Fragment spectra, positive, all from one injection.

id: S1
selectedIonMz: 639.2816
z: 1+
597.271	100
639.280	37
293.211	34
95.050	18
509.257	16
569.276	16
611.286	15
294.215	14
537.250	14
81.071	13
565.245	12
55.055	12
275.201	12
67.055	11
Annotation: Composition C36H39N4O7+; not identified further. Class: Tetrapyrroles and derivatives. Confidence 0.91. CE 27.5.
Chance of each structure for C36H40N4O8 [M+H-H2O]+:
- Cc1c2[nH]c(c1CCC(=O)O)C=c1[nH]c(c(CCC(=O)O)c1C)=Cc1[nH]c(c(CCC(=O)O)c1C)C=c1[nH]c(c(CCC(=O)O)c1C)=C2, p=0.14
- none of these, p=0.86
Peak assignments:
- 55.055 = C4H7+
- 67.055 = C5H7+
- 81.071 = C6H9+
- 95.050 = C6H7O+
- 275.201 = C18H27O2+
- 293.211 = C18H29O3+
- 537.250 = C32H33N4O4+
- 565.245 = C33H33N4O5+ (C3H6O2 lost)
- 569.276 = C33H37N4O5+ (C3H2O2 lost)
- 597.271 = C34H37N4O6+ (C2H2O lost)
- 611.286 = C35H39N4O6+ (CO lost)
- 639.280 = C36H39N4O7+ (precursor)

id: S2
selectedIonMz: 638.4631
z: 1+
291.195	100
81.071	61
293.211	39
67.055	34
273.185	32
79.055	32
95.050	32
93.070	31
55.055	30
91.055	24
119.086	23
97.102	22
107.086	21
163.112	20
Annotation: Ion C36H64NO8+, likely [M+NH4]+ of C36H60O8; structure open. Confidence 0.96. CE 27.5.
Peak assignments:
- 55.055 = C4H7+
- 67.055 = C5H7+
- 79.055 = C6H7+
- 81.071 = C6H9+
- 91.055 = C7H7+
- 93.070 = C7H9+
- 95.050 = C6H7O+
- 97.102 = C7H13+
- 107.086 = C8H11+
- 119.086 = C9H11+
- 163.112 = C11H15O+
- 273.185 = C18H25O2+
- 291.195 = C18H27O3+
- 293.211 = C18H29O3+

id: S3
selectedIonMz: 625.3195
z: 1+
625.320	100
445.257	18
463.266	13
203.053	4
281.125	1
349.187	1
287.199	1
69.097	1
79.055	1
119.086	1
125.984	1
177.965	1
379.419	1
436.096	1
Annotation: Ion C30H50NaO12+, likely [M+Na]+ of C30H50O12; structure open. Class: Fatty Acyls. Confidence 0.93. CE 27.5.
Chance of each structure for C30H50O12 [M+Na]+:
- CCC=CCC=CCC=CCCCCCCCC(=O)OCC1(OC2OC(CO)C(O)C(O)C2O)OC(CO)C(O)C1O, p=0.12
- CCC=CCC=CCC=CCCCCCCCC(=O)OCC1OC(CO)(OC2OC(CO)C(O)C(O)C2O)C(O)C1O, p=0.08
- CCC=CCC=CCC=CCCCCCCCC(=O)OC1C(OC2OC(CO)C(O)C(O)C2O)OC(CO)C(O)C1O, p=0.06
- CCC=CCC=CCC=CCCCCCCCC(=O)OCC1OC(OC2(CO)OC(CO)C(O)C2O)C(O)C(O)C1O, p=0.05
- none of these, p=0.69
Peak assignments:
- 203.053 = C6H12NaO6+
- 349.187 = C16H29O8+
- 445.257 = C24H38NaO6+
- 463.266 = C24H40NaO7+
- 625.320 = C30H50NaO12+ (precursor)

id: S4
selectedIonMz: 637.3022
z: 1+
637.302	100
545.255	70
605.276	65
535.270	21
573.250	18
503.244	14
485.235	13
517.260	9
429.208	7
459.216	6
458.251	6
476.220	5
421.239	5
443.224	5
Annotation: Ion C37H41N4O6+, likely [M+H]+ of C37H40N4O6; structure open. Class: Tetrapyrroles and derivatives. Confidence 0.95. CE 27.5.
Chance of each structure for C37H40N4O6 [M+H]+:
- C=Cc1c(C)c2cc3nc(c(CC(=O)OC)c4nc(cc5[nH]c(cc1[nH]2)c(C)c5CC)C(C)=C4C(=O)OC)C(=CCC(=O)OC)C3C, p=0.26
- C=Cc1c(C)c2cc3nc(c(CCC(=O)OC)c4nc(cc5[nH]c(cc1[nH]2)c(C)c5CC)C(C)=C4C(=O)OC)C(CCC(=O)O)=C3C, p=0.03
- none of these, p=0.71
Peak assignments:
- 476.220 = C27H30N3O5+
- 535.270 = C33H35N4O3+
- 545.255 = C34H33N4O3+ (C3H8O3 lost)
- 573.250 = C35H33N4O4+ (C2H8O2 lost)
- 605.276 = C36H37N4O5+ (CH4O lost)
- 637.302 = C37H41N4O6+ (precursor)

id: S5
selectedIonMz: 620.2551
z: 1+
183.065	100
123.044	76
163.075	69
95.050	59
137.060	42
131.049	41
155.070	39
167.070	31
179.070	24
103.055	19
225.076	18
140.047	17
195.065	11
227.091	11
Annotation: Ion C27H42NO15+, likely [M+NH4]+ of C27H38O15; structure open. Confidence 0.96. CE 27.5.
Chance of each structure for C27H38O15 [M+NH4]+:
- COc1cc(C(O)C(CO)Oc2c(OC)cc(C(O)C(O)CO)cc2OC)ccc1OC1OC(CO)C(O)C(O)C1O (in silico), p=0.09
- COc1cc(C(OC2OC(CO)C(O)C(O)C2O)C(CO)Oc2c(OC)cc(C(O)C(O)CO)cc2OC)ccc1O (in silico), p=0.05
- none of these, p=0.86
Peak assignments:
- 95.050 = C6H7O+
- 103.055 = C8H7+
- 123.044 = C7H7O2+
- 131.049 = C9H7O+
- 137.060 = C8H9O2+
- 140.047 = C7H8O3+•
- 155.070 = C8H11O3+
- 163.075 = C10H11O2+
- 167.070 = C9H11O3+
- 179.070 = C10H11O3+
- 183.065 = C9H11O4+
- 195.065 = C10H11O4+
- 225.076 = C11H13O5+
- 227.091 = C11H15O5+

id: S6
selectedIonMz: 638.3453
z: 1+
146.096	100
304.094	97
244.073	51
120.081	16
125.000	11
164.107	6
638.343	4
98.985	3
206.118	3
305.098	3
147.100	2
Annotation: Level 4: C33H52NO9P | [M+H]+. CE 27.5.
Peak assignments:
- 120.081 = C8H10N+
- 125.000 = C2H6O4P+
- 146.096 = C10H12N+
- 164.107 = C10H14NO+
- 244.073 = C10H15NO4P+
- 304.094 = C12H19NO6P+
- 638.343 = C33H53NO9P+ (precursor)

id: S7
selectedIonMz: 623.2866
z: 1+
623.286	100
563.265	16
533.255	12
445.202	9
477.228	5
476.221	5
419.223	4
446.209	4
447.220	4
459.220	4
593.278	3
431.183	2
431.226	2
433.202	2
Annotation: Ion C36H39N4O6+, likely [M+H]+ of C36H38N4O6; structure open. Confidence 0.92. CE 27.5.
Peak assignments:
- 419.223 = C27H31O4+
- 431.226 = C31H29NO+•
- 445.202 = C28H29O5+
- 446.209 = C26H28N3O4+
- 447.220 = C31H29NO2+•
- 459.220 = C30H27N4O+
- 477.228 = C29H33O6+
- 533.255 = C33H33N4O3+ (C3H6O3 lost)
- 563.265 = C34H35N4O4+ (C2H4O2 lost)
- 593.278 = C35H37N4O5+ (CH2O lost)
- 623.286 = C36H39N4O6+ (precursor)

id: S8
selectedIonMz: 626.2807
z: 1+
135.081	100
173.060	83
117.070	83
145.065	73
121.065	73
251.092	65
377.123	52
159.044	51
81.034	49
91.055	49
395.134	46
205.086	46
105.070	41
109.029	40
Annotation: Ion C30H44NO13+, likely [M+NH4]+ of C30H40O13; structure open. Confidence 0.97. CE 27.5.
Peak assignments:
- 81.034 = C5H5O+
- 91.055 = C7H7+
- 105.070 = C8H9+
- 109.029 = C6H5O2+
- 117.070 = C9H9+
- 121.065 = C8H9O+
- 135.081 = C9H11O+
- 145.065 = C10H9O+
- 159.044 = C10H7O2+
- 173.060 = C11H9O2+
- 205.086 = C12H13O3+
- 251.092 = C13H15O5+
- 377.123 = C19H21O8+
- 395.134 = C19H23O9+

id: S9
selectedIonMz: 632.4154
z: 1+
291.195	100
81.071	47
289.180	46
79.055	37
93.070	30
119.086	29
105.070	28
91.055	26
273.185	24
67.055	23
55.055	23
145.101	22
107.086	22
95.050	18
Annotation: Ion C36H58NO8+, likely [M+NH4]+ of C36H54O8; structure open. Confidence 0.94. CE 27.5.
Peak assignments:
- 55.055 = C4H7+
- 67.055 = C5H7+
- 79.055 = C6H7+
- 81.071 = C6H9+
- 91.055 = C7H7+
- 93.070 = C7H9+
- 95.050 = C6H7O+
- 105.070 = C8H9+
- 107.086 = C8H11+
- 119.086 = C9H11+
- 145.101 = C11H13+
- 273.185 = C18H25O2+
- 289.180 = C18H25O3+
- 291.195 = C18H27O3+

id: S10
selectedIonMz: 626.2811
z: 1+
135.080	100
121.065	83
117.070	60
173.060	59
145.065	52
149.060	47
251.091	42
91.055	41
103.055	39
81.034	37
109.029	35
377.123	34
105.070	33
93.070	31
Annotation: Ion C30H44NO13+, likely [M+NH4]+ of C30H40O13; structure open. Confidence 0.97. CE 27.5.
Peak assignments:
- 81.034 = C5H5O+
- 91.055 = C7H7+
- 93.070 = C7H9+
- 103.055 = C8H7+
- 105.070 = C8H9+
- 109.029 = C6H5O2+
- 117.070 = C9H9+
- 121.065 = C8H9O+
- 135.080 = C9H11O+
- 145.065 = C10H9O+
- 149.060 = C9H9O2+
- 173.060 = C11H9O2+
- 251.091 = C13H15O5+
- 377.123 = C19H21O8+

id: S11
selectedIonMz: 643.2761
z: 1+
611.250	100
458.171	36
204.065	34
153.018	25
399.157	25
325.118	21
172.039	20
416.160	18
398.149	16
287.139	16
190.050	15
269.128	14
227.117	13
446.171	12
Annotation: C35H38N4O8, [M+H]+: Ep-PxB-6 or an isomer (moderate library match). C=CC1=C(C)C(=Cc2[nH]c(C3c4[nH]c(Cc5[nH]c(C=O)c(C)c5CCO)c(C)c4C(=O)C3C(=O)OC)c(CCC(=O)O)c2C)NC1=O. CE 27.5.
Peak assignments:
- 172.039 = C10H6NO2+
- 190.050 = C10H8NO3+
- 204.065 = C11H10NO3+
- 269.128 = C16H17N2O2+
- 287.139 = C16H19N2O3+
- 325.118 = C18H17N2O4+
- 399.157 = C21H23N2O6+
- 416.160 = C21H24N2O7+•
- 446.171 = C25H24N3O5+
- 458.171 = C26H24N3O5+
- 611.250 = C34H35N4O7+ (CH4O lost)

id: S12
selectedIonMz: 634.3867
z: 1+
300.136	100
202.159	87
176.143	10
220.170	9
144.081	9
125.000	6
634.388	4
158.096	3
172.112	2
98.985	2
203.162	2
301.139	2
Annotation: Ion C35H57NO7P+; neutral C35H56NO7P, RDBE 9; structure open. CE 27.5.
Peak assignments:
- 125.000 = C2H6O4P+
- 144.081 = C10H10N+
- 176.143 = C12H18N+
- 202.159 = C14H20N+
- 220.170 = C14H22NO+
- 300.136 = C14H23NO4P+
- 634.388 = C35H57NO7P+ (precursor)

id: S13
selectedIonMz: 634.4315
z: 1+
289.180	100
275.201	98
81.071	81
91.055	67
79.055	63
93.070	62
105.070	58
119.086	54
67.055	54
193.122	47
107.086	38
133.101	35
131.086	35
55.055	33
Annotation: Ion C36H60NO8+, likely [M+NH4]+ of C36H56O8; structure open. Confidence 0.98. CE 27.5.
Peak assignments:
- 55.055 = C4H7+
- 67.055 = C5H7+
- 79.055 = C6H7+
- 81.071 = C6H9+
- 91.055 = C7H7+
- 93.070 = C7H9+
- 105.070 = C8H9+
- 107.086 = C8H11+
- 119.086 = C9H11+
- 131.086 = C10H11+
- 133.101 = C10H13+
- 193.122 = C12H17O2+
- 275.201 = C18H27O2+
- 289.180 = C18H25O3+

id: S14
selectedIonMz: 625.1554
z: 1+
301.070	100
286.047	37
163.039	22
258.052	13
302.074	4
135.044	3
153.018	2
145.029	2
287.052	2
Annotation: Composition C31H29O14+; not identified further. Class: Flavonoids. Confidence 0.99. CE 27.5.
Peak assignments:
- 163.039 = C9H7O3+
- 258.052 = C14H10O5+•
- 286.047 = C15H10O6+•
- 301.070 = C16H13O6+

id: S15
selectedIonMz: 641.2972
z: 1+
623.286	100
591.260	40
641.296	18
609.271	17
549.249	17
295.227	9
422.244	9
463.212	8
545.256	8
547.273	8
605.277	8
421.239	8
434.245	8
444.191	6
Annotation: Ion C36H41N4O7+, likely [M+H]+ of C36H40N4O7; structure open. Class: Tetrapyrroles and derivatives. Confidence 0.96. CE 27.5.
Peak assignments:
- 295.227 = C18H31O3+
- 422.244 = C25H32N3O3+
- 434.245 = C26H32N3O3+
- 463.212 = C28H31O6+
- 547.273 = C34H35N4O3+ (C2H6O4 lost)
- 549.249 = C30H35N3O7+•
- 591.260 = C35H35N4O5+ (CH6O2 lost)
- 605.277 = C36H37N4O5+ (2 H2O lost)
- 609.271 = C35H37N4O6+ (CH4O lost)
- 623.286 = C36H39N4O6+ (H2O lost)
- 641.296 = C36H41N4O7+ (precursor)

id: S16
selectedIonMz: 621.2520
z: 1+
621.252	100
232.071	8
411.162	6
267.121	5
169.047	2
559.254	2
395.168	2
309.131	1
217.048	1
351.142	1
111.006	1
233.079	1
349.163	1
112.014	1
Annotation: Ion C29H42NaO13+, likely [M+Na]+ of C29H42O13; structure open. Confidence 0.99. CE 27.5.
Peak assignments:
- 111.006 = C3H4NaO3+
- 169.047 = C6H10NaO4+
- 217.048 = C10H10NaO4+
- 232.071 = C11H13NaO4+•
- 233.079 = C11H14NaO4+
- 267.121 = C12H20NaO5+
- 309.131 = C14H22NaO6+
- 349.163 = C17H26NaO6+
- 351.142 = C16H24NaO7+
- 395.168 = C18H28NaO8+
- 411.162 = C18H28NaO9+
- 559.254 = C28H40NaO10+ (CH2O3 lost)
- 621.252 = C29H42NaO13+ (precursor)

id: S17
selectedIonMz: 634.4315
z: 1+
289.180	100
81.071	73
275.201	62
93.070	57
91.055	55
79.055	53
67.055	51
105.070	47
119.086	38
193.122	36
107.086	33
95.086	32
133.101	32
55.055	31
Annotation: Ion C36H60NO8+, likely [M+NH4]+ of C36H56O8; structure open. Confidence 0.97. CE 27.5.
Peak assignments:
- 55.055 = C4H7+
- 67.055 = C5H7+
- 79.055 = C6H7+
- 81.071 = C6H9+
- 91.055 = C7H7+
- 93.070 = C7H9+
- 95.086 = C7H11+
- 105.070 = C8H9+
- 107.086 = C8H11+
- 119.086 = C9H11+
- 133.101 = C10H13+
- 193.122 = C12H17O2+
- 275.201 = C18H27O2+
- 289.180 = C18H25O3+

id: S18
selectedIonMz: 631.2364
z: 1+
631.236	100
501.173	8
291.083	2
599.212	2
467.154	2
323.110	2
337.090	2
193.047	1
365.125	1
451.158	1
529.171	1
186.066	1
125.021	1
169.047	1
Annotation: Ion C30H40NaO13+, likely [M+Na]+ of C30H40O13; structure open. Confidence 0.98. CE 27.5.
Peak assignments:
- 125.021 = C4H6NaO3+
- 169.047 = C6H10NaO4+
- 193.047 = C8H10NaO4+
- 323.110 = C14H20NaO7+
- 337.090 = C14H18NaO8+
- 451.158 = C20H28NaO10+
- 467.154 = C20H28NaO11+
- 501.173 = C24H30NaO10+
- 529.171 = C27H29O11+
- 599.212 = C29H36NaO12+ (CH4O lost)
- 631.236 = C30H40NaO13+ (precursor)

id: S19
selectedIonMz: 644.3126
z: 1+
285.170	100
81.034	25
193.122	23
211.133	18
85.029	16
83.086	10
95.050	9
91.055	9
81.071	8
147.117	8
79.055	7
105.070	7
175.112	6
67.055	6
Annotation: Ion C27H50NO16+, likely [M+NH4]+ of C27H46O16; structure open. Confidence 0.99. CE 27.5.
Peak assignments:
- 67.055 = C5H7+
- 79.055 = C6H7+
- 81.034 = C5H5O+
- 81.071 = C6H9+
- 83.086 = C6H11+
- 85.029 = C4H5O2+
- 91.055 = C7H7+
- 95.050 = C6H7O+
- 105.070 = C8H9+
- 147.117 = C11H15+
- 175.112 = C12H15O+
- 193.122 = C12H17O2+
- 211.133 = C12H19O3+
- 285.170 = C15H25O5+

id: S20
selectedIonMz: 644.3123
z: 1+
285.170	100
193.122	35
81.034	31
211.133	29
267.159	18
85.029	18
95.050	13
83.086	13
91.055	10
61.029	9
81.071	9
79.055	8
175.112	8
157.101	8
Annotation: Ion C27H50NO16+, likely [M+NH4]+ of C27H46O16; structure open. Confidence 0.99. CE 27.5.
Peak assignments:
- 61.029 = C2H5O2+
- 79.055 = C6H7+
- 81.034 = C5H5O+
- 81.071 = C6H9+
- 83.086 = C6H11+
- 85.029 = C4H5O2+
- 91.055 = C7H7+
- 95.050 = C6H7O+
- 157.101 = C12H13+
- 175.112 = C12H15O+
- 193.122 = C12H17O2+
- 211.133 = C12H19O3+
- 267.159 = C15H23O4+
- 285.170 = C15H25O5+

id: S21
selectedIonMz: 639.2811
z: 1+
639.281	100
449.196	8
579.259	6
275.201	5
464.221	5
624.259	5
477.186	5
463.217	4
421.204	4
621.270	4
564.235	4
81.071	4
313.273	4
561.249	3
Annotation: Ion C36H39N4O7+, likely [M+H]+ of C36H38N4O7; structure open. Class: Tetrapyrroles and derivatives. Confidence 0.93. CE 27.5.
Peak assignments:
- 81.071 = C6H9+
- 275.201 = C18H27O2+
- 449.196 = C27H29O6+
- 463.217 = C34H27N2+
- 561.249 = C31H35N3O7+•
- 624.259 = C35H36N4O7+•
- 639.281 = C36H39N4O7+ (precursor)

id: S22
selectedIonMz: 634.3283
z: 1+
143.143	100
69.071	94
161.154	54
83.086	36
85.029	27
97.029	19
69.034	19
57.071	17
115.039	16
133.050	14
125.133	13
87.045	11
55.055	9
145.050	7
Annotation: Ion C26H52NO16+, likely [M+NH4]+ of C26H48O16; structure open. Class: Fatty Acyls. Confidence 0.98. CE 27.5.
Peak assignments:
- 55.055 = C4H7+
- 57.071 = C4H9+
- 69.034 = C4H5O+
- 69.071 = C5H9+
- 83.086 = C6H11+
- 85.029 = C4H5O2+
- 87.045 = C4H7O2+
- 97.029 = C5H5O2+
- 115.039 = C5H7O3+
- 125.133 = C9H17+
- 133.050 = C5H9O4+
- 143.143 = C9H19O+
- 145.050 = C6H9O4+
- 161.154 = C9H21O2+

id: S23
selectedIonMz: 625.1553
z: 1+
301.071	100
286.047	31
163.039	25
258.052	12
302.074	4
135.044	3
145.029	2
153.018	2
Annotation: Composition C31H29O14+; not identified further. Class: Flavonoids. Confidence 0.99. CE 27.5.
Peak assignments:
- 163.039 = C9H7O3+
- 258.052 = C14H10O5+•
- 286.047 = C15H10O6+•
- 301.071 = C16H13O6+

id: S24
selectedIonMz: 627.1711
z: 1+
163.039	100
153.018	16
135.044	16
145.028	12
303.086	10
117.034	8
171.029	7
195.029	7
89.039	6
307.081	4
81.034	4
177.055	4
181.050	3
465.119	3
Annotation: Composition C31H31O14+; not identified further. Confidence 0.99. CE 27.5.
Peak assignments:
- 89.039 = C7H5+
- 117.034 = C8H5O+
- 135.044 = C8H7O2+
- 145.028 = C9H5O2+
- 153.018 = C7H5O4+
- 163.039 = C9H7O3+
- 171.029 = C7H7O5+
- 195.029 = C9H7O5+
- 303.086 = C16H15O6+
- 307.081 = C15H15O7+

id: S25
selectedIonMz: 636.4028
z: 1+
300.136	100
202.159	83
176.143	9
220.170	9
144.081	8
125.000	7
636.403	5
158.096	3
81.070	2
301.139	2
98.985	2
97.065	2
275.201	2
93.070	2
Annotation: Formula C35H58NO7P ([M+H]+), rings plus double bonds: 8. No structure assigned. CE 27.5.
Peak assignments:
- 125.000 = C2H6O4P+
- 144.081 = C10H10N+
- 176.143 = C12H18N+
- 202.159 = C14H20N+
- 220.170 = C14H22NO+
- 300.136 = C14H23NO4P+
- 636.403 = C35H59NO7P+ (precursor)

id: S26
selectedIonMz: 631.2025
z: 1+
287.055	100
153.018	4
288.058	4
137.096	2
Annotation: Composition C31H35O14+; not identified further. Class: Flavonoids. Confidence 1.00. CE 27.5.
Peak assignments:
- 287.055 = C15H11O6+

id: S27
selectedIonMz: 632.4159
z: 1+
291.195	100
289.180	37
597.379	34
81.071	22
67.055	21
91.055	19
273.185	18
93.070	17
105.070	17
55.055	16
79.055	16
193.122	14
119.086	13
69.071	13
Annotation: Ion C36H58NO8+, likely [M+NH4]+ of C36H54O8; structure open. Confidence 0.93. CE 27.5.
Peak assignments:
- 55.055 = C4H7+
- 67.055 = C5H7+
- 69.071 = C5H9+
- 79.055 = C6H7+
- 81.071 = C6H9+
- 91.055 = C7H7+
- 93.070 = C7H9+
- 105.070 = C8H9+
- 119.086 = C9H11+
- 193.122 = C12H17O2+
- 273.185 = C18H25O2+
- 289.180 = C18H25O3+
- 291.195 = C18H27O3+
- 597.379 = C36H53O7+ (H2O + NH3 lost)

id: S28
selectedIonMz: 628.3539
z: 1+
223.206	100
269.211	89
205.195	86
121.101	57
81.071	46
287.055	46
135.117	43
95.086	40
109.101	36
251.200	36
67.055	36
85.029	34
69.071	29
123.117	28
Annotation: Ion C28H54NO14+, likely [M+NH4]+ of C28H50O14; structure open. Confidence 0.94. CE 27.5.
Chance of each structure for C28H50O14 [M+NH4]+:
- O=C(CCCCCCCCCCCCCCC(=O)OC1OC(CO)C(O)C(O)C1O)OC1OC(CO)C(O)C(O)C1O (in silico), p=0.09
- O=C(O)CCCCCCCCCCCCCCC(=O)OC1OC(CO)C(O)C(O)C1OC1OC(CO)C(O)C(O)C1O (in silico), p=0.03
- none of these, p=0.88
Peak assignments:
- 67.055 = C5H7+
- 69.071 = C5H9+
- 81.071 = C6H9+
- 85.029 = C4H5O2+
- 95.086 = C7H11+
- 109.101 = C8H13+
- 121.101 = C9H13+
- 123.117 = C9H15+
- 135.117 = C10H15+
- 205.195 = C15H25+
- 223.206 = C15H27O+
- 251.200 = C16H27O2+
- 269.211 = C16H29O3+
- 287.055 = C15H11O6+

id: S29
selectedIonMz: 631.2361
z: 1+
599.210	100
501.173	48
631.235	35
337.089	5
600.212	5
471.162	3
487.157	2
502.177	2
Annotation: Ion C30H40NaO13+, likely [M+Na]+ of C30H40O13; structure open. Confidence 0.92. CE 27.5.
Peak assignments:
- 337.089 = C14H18NaO8+
- 501.173 = C24H30NaO10+
- 599.210 = C29H36NaO12+ (CH4O lost)
- 631.235 = C30H40NaO13+ (precursor)

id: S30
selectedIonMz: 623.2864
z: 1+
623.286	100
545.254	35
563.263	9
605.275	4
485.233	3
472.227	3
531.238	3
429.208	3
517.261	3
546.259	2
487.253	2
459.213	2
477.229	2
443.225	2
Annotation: Ion C36H39N4O6+, likely [M+H]+ of C36H38N4O6; structure open. Class: Tetrapyrroles and derivatives. Confidence 0.96. CE 27.5.
Chance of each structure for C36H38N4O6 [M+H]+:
- C=Cc1c(C)c2cc3nc(cc4nc(cc5[nH]c(cc1[nH]2)c(C)c5CCC(=O)O)C(CCC(=O)O)=C4C)C(C)=C3C(C)OC(C)=O, p=0.10
- C=Cc1c(C)c2cc3nc(cc4nc(cc5[nH]c(cc1[nH]2)c(C)c5C(C)OC(C)=O)C(C)=C4CCC(=O)O)C(CCC(=O)O)=C3C, p=0.05
- none of these, p=0.85
Peak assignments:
- 443.225 = C30H27N4+
- 477.229 = C30H29N4O2+
- 545.254 = C34H33N4O3+ (C2H6O3 lost)
- 605.275 = C36H37N4O5+ (H2O lost)
- 623.286 = C36H39N4O6+ (precursor)

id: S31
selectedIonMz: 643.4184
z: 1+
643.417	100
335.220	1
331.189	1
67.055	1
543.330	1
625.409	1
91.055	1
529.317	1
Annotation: Composition C36H60NaO8+; not identified further. Confidence 0.96. CE 27.5.
Peak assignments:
- 67.055 = C5H7+
- 91.055 = C7H7+
- 331.189 = C18H28NaO4+
- 335.220 = C18H32NaO4+
- 543.330 = C30H48NaO7+
- 625.409 = C36H58NaO7+ (H2O lost)
- 643.417 = C36H60NaO8+ (precursor)

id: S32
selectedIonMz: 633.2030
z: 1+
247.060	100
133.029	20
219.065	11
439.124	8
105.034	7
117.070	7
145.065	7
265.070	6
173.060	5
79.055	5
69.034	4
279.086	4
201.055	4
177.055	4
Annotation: Best formula C27H36O17 as [M+H]+; not identified further. CE 27.5.
Peak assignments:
- 69.034 = C4H5O+
- 79.055 = C6H7+
- 105.034 = C7H5O+
- 117.070 = C9H9+
- 133.029 = C8H5O2+
- 145.065 = C10H9O+
- 173.060 = C11H9O2+
- 219.065 = C12H11O4+
- 247.060 = C13H11O5+
- 265.070 = C13H13O6+
- 279.086 = C14H15O6+
- 439.124 = C20H23O11+

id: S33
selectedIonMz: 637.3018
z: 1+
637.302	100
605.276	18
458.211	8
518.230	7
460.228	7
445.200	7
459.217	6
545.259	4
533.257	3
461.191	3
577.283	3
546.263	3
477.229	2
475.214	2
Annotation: Ion C37H41N4O6+, likely [M+H]+ of C37H40N4O6; structure open. Confidence 0.91. CE 27.5.
Chance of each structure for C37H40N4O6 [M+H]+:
- C=CC1=C(C)C2=CC3=NC(=C(CC(=O)OC)C4=NC(=CC5=NC(=CC1=N2)C(C)=C5CC)C(C)=C4C(=O)OC)C(CCC(=O)OC)C3C, p=0.17
- C=Cc1c2[nH]c(c1C)C=C1NC(=C3c4[nH]c(c(C)c4C(=O)C3C(=O)OC)C=c3[nH]c(c(C=O)c3CC)=C2)C(CCC(=O)OCC)C1C, p=0.09
- none of these, p=0.74
Peak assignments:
- 445.200 = C26H27N3O4+•
- 459.217 = C29H31O5+
- 460.228 = C32H30NO2+
- 461.191 = C35H25O+
- 475.214 = C30H27N4O2+
- 518.230 = C29H32N3O6+
- 545.259 = C36H35NO4+•
- 546.263 = C34H34N4O3+•
- 605.276 = C36H37N4O5+ (CH4O lost)
- 637.302 = C37H41N4O6+ (precursor)
